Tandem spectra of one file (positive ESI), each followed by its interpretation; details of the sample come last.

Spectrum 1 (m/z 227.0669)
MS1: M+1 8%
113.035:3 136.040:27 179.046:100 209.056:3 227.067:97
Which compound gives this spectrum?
Level 2: C9H10N2O5 | [M+H]+ | O=c1ccn2c(n1)OC1C(O)C(CO)OC12 Stereochemistry is not determined. Class: Organoheterocyclic compounds / Diazines. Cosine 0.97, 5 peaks. Observed at 271 s. Energy setting: 30.
Peaks: m/z 113.035 C4H5N2O2+; m/z 136.040 C7H6NO2+ (loss of C2H5NO3); m/z 179.046 C8H7N2O3+ (loss of CH4O2); m/z 209.056 C9H9N2O4+ (loss of H2O); m/z 227.067 C9H11N2O5+ (precursor)

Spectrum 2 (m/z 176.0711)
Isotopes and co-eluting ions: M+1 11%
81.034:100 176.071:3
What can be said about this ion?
Ion formula C10H10NO2+; adduct and structure open. Confidence 0.98. Observed at 271 s. Energy setting: 30.
Peaks: m/z 81.034 C5H5O+ (loss of C5H5NO); m/z 176.071 C10H10NO2+ (precursor)

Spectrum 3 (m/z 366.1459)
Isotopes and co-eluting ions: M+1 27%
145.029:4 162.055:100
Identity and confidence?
Ion formula probably C20H20N3O4+. Confidence 0.85. Observed at 273 s. Energy setting: 30.
Peaks: m/z 162.055 C9H8NO2+

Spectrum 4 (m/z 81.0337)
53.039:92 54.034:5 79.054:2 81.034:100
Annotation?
Ion formula C5H5O+; adduct and structure open. Confidence 1.00. Observed at 273 s. Energy setting: 30.
Peaks: m/z 53.039 C4H5+ (loss of CO); m/z 81.034 C5H5O+ (precursor)

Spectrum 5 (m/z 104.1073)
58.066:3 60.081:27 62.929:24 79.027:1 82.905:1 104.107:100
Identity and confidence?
Ion formula C5H14NO+; adduct and structure open. Likely class: Organonitrogen compounds. Possibly formed in the source. Confidence 1.00. Observed at 277 s. Energy setting: 30.
Peaks: m/z 58.066 C3H8N+ (loss of C2H6O); m/z 60.081 C3H10N+ (loss of C2H4O); m/z 104.107 C5H14NO+ (precursor)

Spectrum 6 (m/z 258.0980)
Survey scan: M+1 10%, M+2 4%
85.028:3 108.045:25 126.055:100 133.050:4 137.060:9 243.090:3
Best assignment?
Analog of 5-Methyluridine (Cc1cn(C2OC(CO)C(O)C2O)c(=O)[nH]c1=O); mass difference -0.9952, +CH -N. That gives C11H15NO6 ([M+H]+). The link is tentative. Observed at 278 s. Energy setting: 30.
Peaks: m/z 85.028 C4H5O2+; m/z 108.045 C6H6NO+; m/z 126.055 C6H8NO2+; m/z 133.050 C5H9O4+

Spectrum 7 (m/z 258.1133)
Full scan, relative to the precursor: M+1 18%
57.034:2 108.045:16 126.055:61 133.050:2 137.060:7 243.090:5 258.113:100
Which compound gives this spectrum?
C15H16NO3+; most likely C15H15NO3 as [M+H]+. No structure assigned. Confidence 0.82. Observed at 279 s. Energy setting: 30.
Peaks: m/z 108.045 C6H6NO+; m/z 126.055 C6H8NO2+; m/z 137.060 C8H9O2+; m/z 258.113 C15H16NO3+ (precursor)

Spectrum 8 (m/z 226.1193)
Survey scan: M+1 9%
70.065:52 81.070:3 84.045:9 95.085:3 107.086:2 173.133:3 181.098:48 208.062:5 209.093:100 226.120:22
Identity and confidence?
C10H16N3O3+; most likely C10H15N3O3 as [M+H]+. No structure assigned. Likely class: Carboxylic acids and derivatives. Confidence 0.85. Observed at 279 s. Energy setting: 30.
Peaks: m/z 70.065 C4H8N+; m/z 84.045 C4H6NO+; m/z 181.098 C9H13N2O2+ (loss of CH3NO); m/z 209.093 C10H13N2O3+ (loss of NH3); m/z 226.120 C10H16N3O3+ (precursor)
Candidates for C10H15N3O3 [M+H]+, with the chance of each: NC(=O)CCC1NC(=O)C2CCCN2C1=O (in silico), p=20%; NC(=O)C1CCC(=O)N2CCCC2C(=O)N1, p=4%; NC(=O)C1CCCN1C(=O)C1CCC(=O)N1, p=3%; something else, p=73%

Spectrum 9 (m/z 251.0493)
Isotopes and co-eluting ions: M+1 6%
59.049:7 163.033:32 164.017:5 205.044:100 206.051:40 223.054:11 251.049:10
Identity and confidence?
C11H11N2O3S+; most likely C11H10N2O3S as [M+H]+. No structure assigned. Confidence 0.86. Observed at 280 s. Energy setting: 30.
Peaks: m/z 59.049 C3H7O+; m/z 163.033 C8H7N2S+ (loss of C3H4O3); m/z 164.017 C8H6NOS+ (loss of C3H5NO2); m/z 205.044 C10H9N2OS+ (loss of CH2O2); m/z 206.051 C10H10N2OS+•; m/z 223.054 C10H11N2O2S+ (loss of CO); m/z 251.049 C11H11N2O3S+ (precursor)

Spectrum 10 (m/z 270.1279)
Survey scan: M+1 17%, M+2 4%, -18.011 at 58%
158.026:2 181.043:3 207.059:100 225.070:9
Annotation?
Formula only (level 4): C12H19N3O2S, [M+H]+. Observed at 280 s. Energy setting: 30.
Peaks: m/z 207.059 C10H11N2OS+ (loss of C2H9NO); m/z 225.070 C10H13N2O2S+ (loss of C2H7N)

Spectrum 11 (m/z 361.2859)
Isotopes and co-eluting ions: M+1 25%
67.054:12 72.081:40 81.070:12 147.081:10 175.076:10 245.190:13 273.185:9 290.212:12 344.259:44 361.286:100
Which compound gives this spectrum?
Ion formula C22H37N2O2+; adduct and structure open. Confidence 0.99. Observed at 281 s. Energy setting: 30.
Peaks: m/z 67.054 C5H7+; m/z 72.081 C4H10N+; m/z 81.070 C6H9+; m/z 147.081 C10H11O+; m/z 175.076 C11H11O2+; m/z 245.190 C17H25O+; m/z 273.185 C18H25O2+ (loss of C4H12N2); m/z 290.212 C18H28NO2+ (loss of C4H9N); m/z 344.259 C22H34NO2+ (loss of NH3); m/z 361.286 C22H37N2O2+ (precursor)

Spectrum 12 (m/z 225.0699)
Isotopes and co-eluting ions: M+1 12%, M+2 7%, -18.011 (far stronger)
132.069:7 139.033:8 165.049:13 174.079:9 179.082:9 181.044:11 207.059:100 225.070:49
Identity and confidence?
C10H13N2O2S+; most likely C10H12N2O2S as [M+H]+. No structure assigned. Likely class: Benzothiazines. Confidence 0.72. Observed at 283 s. Energy setting: 30.
Peaks: m/z 139.033 C6H7N2S+ (loss of C4H6O2); m/z 165.049 C8H9N2S+ (loss of C2H4O2); m/z 179.082 C9H11N2O2+ (loss of CH2S); m/z 181.044 C8H9N2OS+ (loss of C2H4O); m/z 207.059 C10H11N2OS+ (loss of H2O); m/z 225.070 C10H13N2O2S+ (precursor)

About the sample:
Species: Homo sapiens
Instrument: Thermo Q Exactive Plus Orbitrap
Material: jejunum lumen supernatant
Time: time point 14
Method: HILIC, positive mode
This injection: factor: Time point 14
Study: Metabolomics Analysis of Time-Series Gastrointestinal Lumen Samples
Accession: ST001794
